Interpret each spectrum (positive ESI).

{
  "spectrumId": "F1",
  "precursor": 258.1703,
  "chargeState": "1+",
  "peakList": [[79.0545, 4], [91.0542, 2], [93.0700, 6, "C7H9+"], [105.0700, 4, "C8H9+"], [107.0856, 9, "C8H11+"], [121.0649, 13, "C8H9O+"], [121.1012, 6, "C9H13+"], [131.0856, 74, "C10H11+"], [145.1013, 21, "C11H13+"], [147.0804, 3], [149.0962, 31, "C10H13O+"], [153.0548, 4], [153.0910, 3], [163.1118, 14, "C11H15O+ (loss of C2H9NO3)"], [165.0911, 9, "C10H13O2+ (loss of C3H11NO2)"], [173.0962, 2], [183.1017, 17, "C10H15O3+ (loss of C3H9NO)"], [191.1068, 33, "C12H15O2+ (loss of CH9NO2)"], [205.1225, 5, "C13H17O2+ (loss of 2 H2O + NH3)"], [209.1174, 100, "C12H17O3+ (loss of CH7NO)"], [223.1331, 10, "C13H19O3+ (loss of H2O + NH3)"], [241.1437, 6, "C13H21O4+ (loss of NH3)"]]
}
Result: Composition C13H24NO4+; not identified further. tR 5.4 min.

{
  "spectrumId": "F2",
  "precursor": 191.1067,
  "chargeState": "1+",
  "peakList": [[91.0543, 6, "C7H7+"], [93.0699, 4, "C7H9+ (loss of C5H6O2)"], [101.0598, 100, "C5H9O2+ (loss of C7H6)"], [105.0700, 8, "C8H9+ (loss of C4H6O2)"], [107.0856, 4], [117.0699, 6, "C9H9+ (loss of C3H6O2)"], [119.0856, 3], [121.0648, 3], [121.1013, 3], [129.0698, 2], [131.0857, 86, "C10H11+ (loss of C2H4O2)"], [133.1015, 2], [145.1013, 41, "C11H13+ (loss of CH2O2)"], [147.0806, 3], [149.0602, 2], [149.0963, 10, "C10H13O+ (loss of C2H2O)"], [163.1119, 8, "C11H15O+ (loss of CO)"], [173.0962, 6, "C12H13O+ (loss of H2O)"], [191.1065, 34, "C12H15O2+ precursor"]]
}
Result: Composition C12H15O2+; not identified further. May be an in-source fragment of F1. tR 5.4 min.

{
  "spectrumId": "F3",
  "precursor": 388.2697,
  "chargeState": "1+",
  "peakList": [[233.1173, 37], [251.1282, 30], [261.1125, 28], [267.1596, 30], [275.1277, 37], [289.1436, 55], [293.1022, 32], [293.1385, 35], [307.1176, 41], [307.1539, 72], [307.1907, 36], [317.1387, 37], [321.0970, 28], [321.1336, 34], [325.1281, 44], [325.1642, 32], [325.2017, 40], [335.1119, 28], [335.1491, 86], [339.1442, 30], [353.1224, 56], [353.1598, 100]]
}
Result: No annotation. tR 5.4 min.

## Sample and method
Source given for the study: Ocean Environmental Samples
Mass spectrometer: Q Exactive
Setting: ocean, CCE P2107 cruise
Method: Q Exactive
Study: 220420 CCEP2107JA EnvMetabOrbi
Tags: Ocean
